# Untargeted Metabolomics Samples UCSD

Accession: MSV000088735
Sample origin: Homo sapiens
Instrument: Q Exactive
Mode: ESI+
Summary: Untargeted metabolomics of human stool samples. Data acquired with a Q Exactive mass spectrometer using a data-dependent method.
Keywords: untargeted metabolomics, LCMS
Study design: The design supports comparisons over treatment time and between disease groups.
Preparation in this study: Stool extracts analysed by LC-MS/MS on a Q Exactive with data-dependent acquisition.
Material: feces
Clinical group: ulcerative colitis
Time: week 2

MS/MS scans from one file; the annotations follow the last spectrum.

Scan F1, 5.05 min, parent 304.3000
Small (below 5%): 213.2410, 92.0576 | Medium (5-20%): 58.0656 [C3H8N+], 90.9767 | Large (above 20% of base peak): 304.3000 [precursor], 91.0543 [C7H7+], 212.2376 [C14H30N+ (C7H8 lost)]
Scan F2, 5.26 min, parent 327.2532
Medium (5-20%): 55.0547 [C4H7+], 98.9843, 91.0542 [C7H7+], 161.1326 [C12H17+], 163.1482 [C12H19+], 175.1484 [C13H19+], 145.1017 [C11H13+], 85.0649 [C5H9O+], 97.0650 [C6H9O+], 123.1172 [C9H15+], 111.0806 [C7H11O+], 259.2062 [C18H27O+ (CH8O3 lost)] | Large (above 20% of base peak): 95.0856 [C7H11+], 81.0701 [C6H9+], 107.0857 [C8H11+], 121.1014 [C9H13+], 93.0699 [C7H9+], 135.1171 [C10H15+], 67.0546 [C5H7+], 310.3107, 149.1328 [C11H17+], 69.0702 [C5H9+], 173.1328 [C13H17+], 109.1012 [C8H13+], 79.0544 [C6H7+], 71.0494 [C4H7O+], 133.1015 [C10H13+], 277.2157 [C18H29O2+ (CH6O2 lost)], 131.0857 [C10H11+], 83.0856 [C6H11+], 105.0699 [C8H9+], 147.1169 [C11H15+], 119.0858 [C9H11+], 264.8730, 57.0340 [C3H5O+], 187.1484
Scan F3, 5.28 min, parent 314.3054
Small (below 5%): 67.0546 [C5H7+], 109.1016 [C8H13+], 121.1016 [C9H13+], 89.9769, 175.1480, 99.0441 [C5H7O2+], 97.1012 [C7H13+], 146.0559, 93.0701 [C7H9+], 71.0493 [C4H7O+], 58.0782, 51.9165 | Medium (5-20%): 90.9767, 60.0449 [C2H6NO+], 275.2096, 95.0857 [C7H11+], 57.0704 [C4H9+], 149.0601, 85.1013 [C6H13+], 64.9777, 71.0858 [C5H11+], 81.0700 [C6H9+], 83.0857 [C6H11+], 268.2997 [C18H38N+ (CH2O2 lost)], 56.0500 [C3H6N+], 285.2982, 297.2982 | Large (above 20% of base peak): 314.3054 [precursor], 284.2945 [C18H38NO+ (CH2O lost)], 296.2957 [C19H38NO+ (H2O lost)]
Scan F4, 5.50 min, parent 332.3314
Small (below 5%): 241.2721, 92.0576 | Large (above 20% of base peak): 332.3313 [precursor], 91.0543 [C7H7+], 240.2687 [C16H34N+ (C7H8 lost)], 58.0656 [C3H8N+]
Scan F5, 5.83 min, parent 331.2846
Medium (5-20%): 71.0859 [C5H11+], 167.1433, 137.1329 [C10H17+], 91.0541 [C7H7+], 264.2407, 107.0856 [C8H11+], 187.1332, 189.1642, 179.1799 [C13H23+], 85.0649, 97.0649 | Large (above 20% of base peak): 245.2265 [C18H29+ (CH10O4 lost)], 263.2372 [C18H31O+ (CH8O3 lost)], 97.1013 [C7H13+], 81.0700 [C6H9+], 83.0857 [C6H11+], 95.0856 [C7H11+], 69.0702 [C5H9+], 109.1014 [C8H13+], 133.1015 [C10H13+], 57.0704 [C4H9+], 149.1328, 135.1171 [C10H15+], 161.1325 [C12H17+], 121.1015 [C9H13+], 163.1481 [C12H19+], 147.1171 [C11H15+], 55.0547 [C4H7+], 111.1170 [C8H15+], 67.0546 [C5H7+], 119.0857 [C9H11+], 128.9539, 175.1484 [C13H19+], 93.0701 [C7H9+], 123.1170 [C9H15+], 151.1120 [C10H15O+]
Scan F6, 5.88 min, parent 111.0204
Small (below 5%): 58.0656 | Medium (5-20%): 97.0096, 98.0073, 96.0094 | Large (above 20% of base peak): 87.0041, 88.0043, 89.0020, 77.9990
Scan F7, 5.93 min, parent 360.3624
Small (below 5%): 55.0547 [C4H7+], 57.0703, 269.3032, 116.0531, 149.0233 | Medium (5-20%): 119.0859 [C9H11+], 92.0575, 163.0753 | Large (above 20% of base peak): 360.3625 [precursor], 91.0543 [C7H7+], 268.3001 [C18H38N+ (C7H8 lost)], 58.0656 [C3H8N+]
Scan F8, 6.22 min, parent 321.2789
Medium (5-20%): 81.0337 [C5H5O+], 105.0700 [C8H9+], 252.8758, 106.9507, 69.0339 [C4H5O+], 149.1328 [C11H17+], 179.1435 [C12H19O+], 90.9766, 57.0704 [C4H9+], 185.8892, 123.1170 [C9H15+], 131.0860 [C10H11+], 145.1015 [C11H13+], 95.0492 [C6H7O+], 123.0806 [C8H11O+], 137.1328 [C10H17+] | Large (above 20% of base peak): 81.0701 [C6H9+], 184.8893, 95.0856 [C7H11+], 67.0546 [C5H7+], 87.0442 [C4H7O2+], 321.2790 [precursor], 113.0598 [C6H9O2+], 121.1013 [C9H13+], 69.0702 [C5H9+], 93.0699 [C7H9+], 109.1014 [C8H13+], 55.0547 [C4H7+], 79.0545 [C6H7+], 107.0856 [C8H11+], 83.0857 [C6H11+], 133.1015 [C10H13+], 91.0543 [C7H7+], 135.1172 [C10H15+], 119.0859 [C9H11+], 97.1013 [C7H13+]
Scan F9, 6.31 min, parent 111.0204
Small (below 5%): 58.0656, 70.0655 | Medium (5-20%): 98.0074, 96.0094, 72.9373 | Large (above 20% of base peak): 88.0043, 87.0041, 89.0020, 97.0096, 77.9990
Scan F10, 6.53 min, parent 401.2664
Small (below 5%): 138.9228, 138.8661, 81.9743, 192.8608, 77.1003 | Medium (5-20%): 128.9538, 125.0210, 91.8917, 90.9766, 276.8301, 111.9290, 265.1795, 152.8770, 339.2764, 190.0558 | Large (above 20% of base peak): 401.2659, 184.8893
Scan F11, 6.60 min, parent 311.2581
Medium (5-20%): 251.2371 [C17H31O+ (C2H4O2 lost)], 149.1326 [C11H17+], 135.1172 [C10H15+], 123.1171 [C9H15+], 261.2214 [C18H29O+ (CH6O2 lost)], 55.0183 [C3H3O+], 184.8894, 57.0703 [C4H9+], 79.0544 [C6H7+], 83.0856 [C6H11+], 149.0963 [C10H13O+], 90.9767, 83.0493 [C5H7O+], 97.1013 [C7H13+], 167.1433 [C11H19O+], 243.2110 [C18H27+ (CH8O3 lost)], 55.0547 [C4H7+], 71.0858 [C5H11+], 107.9667, 131.0857 [C10H11+], 97.0647 [C6H9O+], 311.2573 [precursor], 163.1118 [C11H15O+], 137.1325 [C10H17+], 233.2257 | Large (above 20% of base peak): 279.2319 [C18H31O2+ (CH4O lost)], 95.0856 [C7H11+], 139.1120 [C9H15O+], 81.0700 [C6H9+], 69.0702 [C5H9+], 67.0546 [C5H7+], 121.1014 [C9H13+], 93.0699 [C7H9+], 109.1013 [C8H13+], 107.0857 [C8H11+], 280.2352

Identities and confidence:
F1 (304.3000): Ion formula C21H38N+; adduct and structure open. Class: Benzene and substituted derivatives.
F2 (327.2532): Ion C19H35O4+, likely [M+H]+ of C19H34O4; structure open. Class: Fatty Acyls.
F3 (314.3054): Ion formula C19H40NO2+; adduct and structure open.
Possible structures for C19H39NO2 [M+H]+ (probability): 2-amino-1-hydroxynonadecan-3-one, CCCCCCCCCCCCCCCCC(=O)C(N)CO, p=0.10 | none of these, p=0.90
F4 (332.3314): Ion formula C23H42N+; adduct and structure open. Class: Benzene and substituted derivatives.
F5 (331.2846): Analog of Neodihydroprotolichesterinic acid (CC1C(=O)OC(CCCCCCCCCC(C)(C)C)C1C(=O)O); mass difference +4.0313, +H4. (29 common, 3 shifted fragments) So [M+H]+ of C19H38O4. The formula is firmer than the structure.
F6 (111.0204): No annotation.
F7 (360.3624): [M]+ of C25H46N: Cetalkonium, CCCCCCCCCCCCCCCC[N+](C)(C)Cc1ccccc1, or an isomer much like it. Class: Benzene and substituted derivatives. Confidence 0.93.
Possible structures for C25H46N [M]+ (probability): Cetalkonium, CCCCCCCCCCCCCCCC[N+](C)(C)Cc1ccccc1, p=0.93 | none of these, p=0.07
F8 (321.2789): Ion formula C21H37O2+; adduct and structure open. Confidence 1.00.
F9 (111.0204): Unknown.
F10 (401.2664): No confident match or formula.
F11 (311.2581): Ion formula C19H35O3+; adduct and structure open. Class: Fatty Acyls. Confidence 1.00.
